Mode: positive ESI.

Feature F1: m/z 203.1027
72.0451 28 C3H6NO+ loss of C5H9NO3
86.0970 17 C5H12N+ loss of C3H3NO4
90.0555 16 C3H8NO2+ loss of C5H7NO2
114.0552 100 C5H8NO2+ loss of C3H7NO2
126.0551 19 C6H8NO2+ loss of C2H7NO2
132.1020 12 C6H14NO2+ loss of C2HNO2
144.0655 10 C6H10NO3+ loss of C2H5NO
161.0920 7 C6H13N2O3+ loss of C2H2O
185.0921 6 C8H13N2O3+ loss of H2O
Assignment: Ion C8H15N2O4+, likely [M+H]+ of C8H14N2O4; structure open. (p = 0.97). It comes off at 162 s.
Ranked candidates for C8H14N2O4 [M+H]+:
- 3-(3-acetamidopropanoylamino)propanoic acid, CC(=O)NCCC(=O)NCCC(=O)O, p=0.08
- 2-[[(2S)-2-acetamidopropanoyl]amino]propanoic acid, CC(=O)NC(C)C(=O)NC(C)C(=O)O, p=0.05
- 2-(3-acetamidopropanoylamino)propanoic acid, CC(=O)NCCC(=O)NC(C)C(=O)O (in silico), p=0.04
- other, p=0.83

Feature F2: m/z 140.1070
72.0814 16 C4H10N+ loss of C4H4O
81.0341 10 C5H5O+ loss of C3H9N
81.0704 14 C6H9+ loss of C2H5NO
84.0449 10 C4H6NO+ loss of C4H8
94.0292 25
95.0860 100 C7H11+ loss of CH3NO
97.1016 14 C7H13+ loss of HNCO
98.0604 13 C5H8NO+ loss of C3H6
98.0968 14 C6H12N+ loss of C2H2O
112.0396 7
116.9664 8
123.0806 39 C8H11O+ loss of NH3
125.0473 13
140.1069 65 C8H14NO+ (precursor)
Assignment: Composition C8H14NO+; not identified further. May be an in-source fragment. (p = 1.00). It comes off at 151 s.

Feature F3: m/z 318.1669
70.0658 8 C4H8N+
72.0815 35 C4H10N+
84.0451 12 C4H6NO+
84.0814 18 C5H10N+
86.0970 100 C5H12N+
118.0870 9 C5H12NO2+
136.0622 8
142.0865 11 C7H12NO2+ loss of C6H12N2O4
157.1336 18 C8H17N2O+ loss of C5H7NO5
172.0284 21
185.1282 21 C9H17N2O2+ loss of C4H7NO4
201.1232 8 C9H17N2O3+ loss of C4H7NO3
205.0829 9 C7H13N2O5+ loss of C6H11NO
218.0336 15
Assignment: Ion C13H24N3O6+, likely [M+H]+ of C13H23N3O6; structure open. (p = 0.92). It comes off at 144 s.

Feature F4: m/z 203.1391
72.0450 27 C3H6NO+ loss of C6H13NO2
86.0970 21 C5H12N+ loss of C4H7NO3
90.0555 17 C3H8NO2+ loss of C6H11NO
114.0552 100 C5H8NO2+ loss of C4H11NO
126.0551 20 C6H8NO2+ loss of C3H11NO
132.1020 14 C6H14NO2+ loss of C3H5NO
144.0655 10 C6H10NO3+ loss of C3H9N
157.1335 4 C8H17N2O+ loss of CH2O2
161.0920 7 C6H13N2O3+ loss of C3H6
185.0921 6
Assignment: Ion C9H19N2O3+, likely [M+H]+ of C9H18N2O3; structure open. (p = 0.87). It comes off at 163 s.

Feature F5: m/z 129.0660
70.0658 5 C4H8N+ loss of CHNO2
73.0403 10 C2H5N2O+ loss of C3H4O
83.0497 7
83.0609 6 C4H7N2+ loss of CH2O2
84.0450 91 C4H6NO+ loss of CH3NO
84.0813 6
86.0606 100 C4H8NO+ loss of HNCO
87.0639 6
91.0547 4
101.0713 10 C4H9N2O+ loss of CO
112.0396 5 C5H6NO2+ loss of NH3
123.9658 5
129.0661 47 C5H9N2O2+ (precursor)
Assignment: Composition C5H9N2O2+; not identified further. (p = 1.00). It comes off at 146 s.
Ranked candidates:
- 5,6-dihydro thymine, CC1CNC(=O)NC1=O as [M+H]+, p=0.46
- 2-methyl-2,5-dihydropyrazine-3,6-diol, CC1NC(=O)CNC1=O as [M+H]+, p=0.04
- beta-Ureidoisobutyric acid, CC(CNC(N)=O)C(=O)O as [M+H-H2O]+, p=0.03
- other, p=0.47

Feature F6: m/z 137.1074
70.0658 11 C4H8N+ loss of C4H5N
91.0547 9 C7H7+ loss of CH6N2
93.0452 52 C5H5N2+ loss of C3H8
93.0704 29 C7H9+ loss of CH4N2
95.0498 8
95.0608 8 C5H7N2+ loss of C3H6
97.0765 100 C5H9N2+ loss of C3H4
98.0717 17
110.0717 17
111.0443 8
111.0556 16
121.0397 18
121.0761 15 C7H9N2+ loss of CH4
122.0715 12
Assignment: Composition C8H13N2+; not identified further. (p = 0.93). It comes off at 140 s.

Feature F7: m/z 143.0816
71.0499 27 C4H7O+ loss of C2H4N2O
74.0607 14 C3H8NO+ loss of C3H3NO
81.0341 12 C5H5O+ loss of CH6N2O
83.0134 7 C4H3O2+ loss of C2H8N2
85.0290 10 C4H5O2+ loss of C2H6N2
86.0606 86 C4H8NO+ loss of C2H3NO
99.0445 100 C5H7O2+ loss of CH4N2
100.0762 7 C5H10NO+ loss of HNCO
109.0651 6
116.0540 13
121.9664 19
122.0194 12
127.0392 27
128.0707 11
Assignment: Composition C6H11N2O2+; not identified further. (p = 0.97). It comes off at 142 s.

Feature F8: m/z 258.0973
70.0659 13 C4H8N+ loss of C7H8O6
72.0816 9 C4H10N+ loss of C7H6O6
84.0450 5 C4H6NO+ loss of C7H10O5
84.0813 9 C5H10N+ loss of C6H6O6
86.0971 22 C5H12N+ loss of C6H4O6
96.0449 14 C5H6NO+ loss of C6H10O5
108.0448 4 C6H6NO+ loss of C5H10O5
115.0505 5
126.0552 100 C6H8NO2+ loss of C5H8O4
132.0656 6 C5H10NO3+ loss of C6H6O3
137.0599 6 C8H9O2+ loss of C3H7NO4
138.0551 36 C7H8NO2+ loss of C4H8O4
199.1082 5
258.0947 13 C11H16NO6+ (precursor)
Assignment: Ion C11H16NO6+, likely [M+H]+ of C11H15NO6; structure open. (p = 0.82). It comes off at 148 s.

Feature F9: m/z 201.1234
72.0814 77 C4H10N+ loss of C5H7NO3
84.0450 22 C4H6NO+ loss of C5H11NO2
130.0499 5 C5H8NO3+ loss of C4H9N
155.1178 11 C8H15N2O+ loss of CH2O2
156.1019 4 C8H14NO2+ loss of CH3NO
184.0968 100 C9H14NO3+ loss of NH3
201.1233 17 C9H17N2O3+ (precursor)
Assignment: Composition C9H17N2O3+; not identified further. May be an in-source fragment. (p = 1.00). It comes off at 143 s.

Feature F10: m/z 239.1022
119.0494 9 C8H7O+ loss of C3H8N2O3
123.0444 12 C7H7O2+ loss of C4H8N2O2
136.0758 73 C8H10NO+ loss of C3H5NO3
147.0443 6 C9H7O2+ loss of C2H8N2O2
159.0554 21
165.0547 30 C9H9O3+ loss of C2H6N2O
177.0659 23
180.0631 9
182.0813 34 C9H12NO3+ loss of C2H3NO
191.0816 32
193.0972 20 C10H13N2O2+ loss of CH2O2
203.0816 8
221.0921 27
239.1022 100 C11H15N2O4+ (precursor)
Assignment: Level 3: C11H14N2O4 | [M+H]+ | Gly-Tyr or isomer | NCC(O)=NC(Cc1ccc(O)cc1)C(=O)O. It comes off at 165 s.

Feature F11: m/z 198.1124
114.0552 10 C5H8NO2+ loss of C5H8O
120.0810 6 C8H10N+ loss of C2H6O3
122.0602 13 C7H8NO+ loss of C3H8O2
122.0966 8 C8H12N+ loss of C2H4O3
134.0965 9 C9H12N+ loss of CH2O2 + H2O
136.0758 61 C8H10NO+ loss of C2H6O2
137.0836 9
138.0914 11 C8H12NO+ loss of C2H4O2
149.0836 16 C9H11NO+•
150.0914 22 C9H12NO+ loss of CH4O2
152.1070 15 C9H14NO+ loss of CH2O2
162.0913 46 C10H12NO+ loss of 2 H2O
180.1019 100 C10H14NO2+ loss of H2O
198.1124 62 C10H16NO3+ (precursor)
Assignment: Ion C10H16NO3+, likely [M+H]+ of C10H15NO3; structure open. (p = 0.85). It comes off at 161 s.

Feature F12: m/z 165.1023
80.0501 14 C5H6N+ loss of C4H7NO
83.0610 74 C4H7N2+ loss of C5H6O
84.0450 35 C4H6NO+ loss of C5H7N
107.0859 20 C8H11+ loss of CH2N2O
121.0651 17 C8H9O+ loss of CH4N2
121.0763 11 C7H9N2+ loss of C2H4O
121.1013 11
122.0683 31
123.0556 64 C6H7N2O+ loss of C3H6
125.0712 100 C6H9N2O+ loss of C3H4
139.0867 11 C7H11N2O+ loss of C2H2
149.0598 11
149.0712 11 C8H9N2O+ loss of CH4
149.1070 34
Assignment: Composition C9H13N2O+; not identified further. (p = 0.98). It comes off at 141 s.

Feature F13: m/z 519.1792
138.0551 15 C7H8NO2+
148.0369 3 C6H7NNaO2+
208.0580 6 C8H11NNaO4+
226.0686 39 C8H13NNaO5+
244.0792 24 C8H15NNaO6+
298.0901 3 C11H17NNaO7+
316.1002 6 C11H19NNaO8+
346.1108 3 C12H21NNaO9+ loss of C7H11NO4
351.1161 3 C14H20N2NaO7+ loss of C5H12O6
411.1374 7 C16H24N2NaO9+ loss of C3H8O4
429.1479 30 C16H26N2NaO10+ loss of C3H6O3
447.1580 7 C16H28N2NaO11+ loss of C3H4O2
501.1693 19 C19H30N2NaO12+ loss of H2O
519.1797 100 C19H32N2NaO13+ (precursor)
Assignment: [M+Na]+ of C19H32N2O13: (NAG)(NAM)-None, CC(=O)NC1C(OC2C(CO)OC(O)C(NC(C)=O)C2OC(C)C(=O)O)OC(CO)C(O)C1O, or an isomer much like it. Likely class: Organooxygen compounds. (p = 0.91). It comes off at 152 s.
Ranked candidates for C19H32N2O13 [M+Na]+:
- (NAG)(NAM)-None, CC(=O)NC1C(OC2C(CO)OC(O)C(NC(C)=O)C2OC(C)C(=O)O)OC(CO)C(O)C1O, p=0.37
- CC(=O)NC(C=O)C(OC(C)C(=O)O)C(OC1OC(CO)C(O)C(O)C1NC(C)=O)C(O)CO, p=0.10
- beta-MurNAc-(1->4)-GlcpNAc, CC(=O)NC1C(O)OC(CO)C(OC2OC(CO)C(O)C(OC(C)C(=O)O)C2NC(C)=O)C1O, p=0.03
- other, p=0.50

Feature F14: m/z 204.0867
72.0450 4 C3H6NO+ loss of C5H8O4
87.0446 9 C4H7O2+ loss of C4H7NO3
90.0555 7 C3H8NO2+ loss of C5H6O3
114.0552 10 C5H8NO2+ loss of C3H6O3
115.0586 12
116.0708 14 C5H10NO2+ loss of C3H4O3
126.0551 9 C6H8NO2+ loss of C2H6O3
138.0550 5 C7H8NO2+ loss of CH6O3
144.0655 100 C6H10NO3+ loss of C2H4O2
176.0917 5 C7H14NO4+ loss of CO
204.0867 14 C8H14NO5+ (precursor)
Assignment: Composition C8H14NO5+; not identified further. (p = 1.00). It comes off at 163 s.

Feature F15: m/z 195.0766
70.0658 15 C4H8N+ loss of C5H3NO3
71.0499 4 C4H7O+ loss of C5H4N2O2
107.0608 5 C6H7N2+ loss of C3H4O3
125.0712 100 C6H9N2O+ loss of C3H2O2
135.0916 5
136.0476 9
153.0659 14 C7H9N2O2+ loss of C2H2O
177.1023 49
195.0762 41 C9H11N2O3+ (precursor)
Assignment: Composition C9H11N2O3+; not identified further. (p = 0.98). It comes off at 148 s.
Ranked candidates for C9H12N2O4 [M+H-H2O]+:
- O=C(O)CC1NC(=O)C2CCCN2C1=O, p=0.43
- other, p=0.57

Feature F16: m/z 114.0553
72.0451 100 C3H6NO+ loss of C2H2O
72.9378 37
86.0606 25 C4H8NO+ loss of CO
90.9483 28
91.0579 6
96.0449 6 C5H6NO+ loss of H2O
97.0289 7 C5H5O2+ loss of NH3
108.9586 10
114.0553 66 C5H8NO2+ (precursor)
Assignment: Composition C5H8NO2+; not identified further. May be an in-source fragment. (p = 0.96). It comes off at 161 s.

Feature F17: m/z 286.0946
70.0658 11 C4H8N+
136.0618 100 C5H6N5+ loss of C5H7FO4
187.1077 14
286.0952 28 C10H13FN5O4+ (precursor)
Assignment: Ion C10H13FN5O4+, likely [M+H]+ of C10H12FN5O4; structure open. Likely class: Purine nucleosides. (p = 0.95). It comes off at 143 s.
Ranked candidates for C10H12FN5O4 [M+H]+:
- Nc1ncnc2c1ncn2C1OC(F)(CO)C(O)C1O, p=0.08
- Nc1ncnc2c1ncn2C1OC(COF)C(O)C1O, p=0.06
- Nc1ncnc2c1ncn2C1OC(CO)C(OF)C1O, p=0.05
- Nc1ncnc2c1ncn2C1OC(C(O)F)C(O)C1O, p=0.05
- other, p=0.76

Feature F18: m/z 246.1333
70.0658 25 C4H8N+ loss of C7H12O5
72.0815 89 C4H10N+ loss of C7H10O5
86.0970 32 C5H12N+ loss of C6H8O5
87.0320 21
101.0713 23
118.0865 69 C5H12NO2+ loss of C6H8O3
129.0659 33
129.1024 60
131.0578 24
175.1075 61
182.1176 29 C10H16NO2+ loss of CH2O2 + H2O
200.1281 100 C10H18NO3+ loss of CH2O2
228.1221 47
246.1333 50 C11H20NO5+ (precursor)
Assignment: Composition C11H20NO5+; not identified further. (p = 0.95). It comes off at 141 s.

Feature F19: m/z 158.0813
70.0658 49 C4H8N+ loss of C3H4O3
71.0499 100 C4H7O+ loss of C3H5NO2
81.0705 17 C6H9+ loss of CH3NO3
82.0657 17 C5H8N+ loss of C2H4O3
88.0763 25 C4H10NO+ loss of C3H2O2
90.0555 25 C3H8NO2+ loss of C4H4O
96.0449 23 C5H6NO+ loss of C2H6O2
100.0761 50 C5H10NO+ loss of C2H2O2
113.9640 19
114.0553 23 C5H8NO2+ loss of C2H4O
118.0654 17
124.0759 44
142.0863 38
142.1227 25
Assignment: Composition C7H12NO3+; not identified further. May be an in-source fragment. (p = 1.00). It comes off at 145 s.

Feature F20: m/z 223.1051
72.0815 8 C4H10N+ loss of C5H6NNaO3
152.0319 63 C5H7NNaO3+ loss of C4H9N
178.0839 31 C8H13NNaO2+ loss of CH3NO
205.0949 77 C9H14N2NaO2+ loss of H2O
206.0788 20 C9H13NNaO3+ loss of NH3
223.1054 100 C9H16N2NaO3+ (precursor)
Assignment: Ion C9H16N2NaO3+, likely [M+Na]+ of C9H16N2O3; structure open. (p = 0.98). It comes off at 151 s.

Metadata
Acquired on: Q Exactive
Study design: Streptomyces scabiei 87.22 was grown on three media (modified MYM, YMS and OBA) and extracted with ethyl acetate. Medium-only controls were run alongside cultures to separate strain metabolites from medium background.
Medium: modified MYM agar
Run type: medium control
Extract: ethyl acetate
Dataset: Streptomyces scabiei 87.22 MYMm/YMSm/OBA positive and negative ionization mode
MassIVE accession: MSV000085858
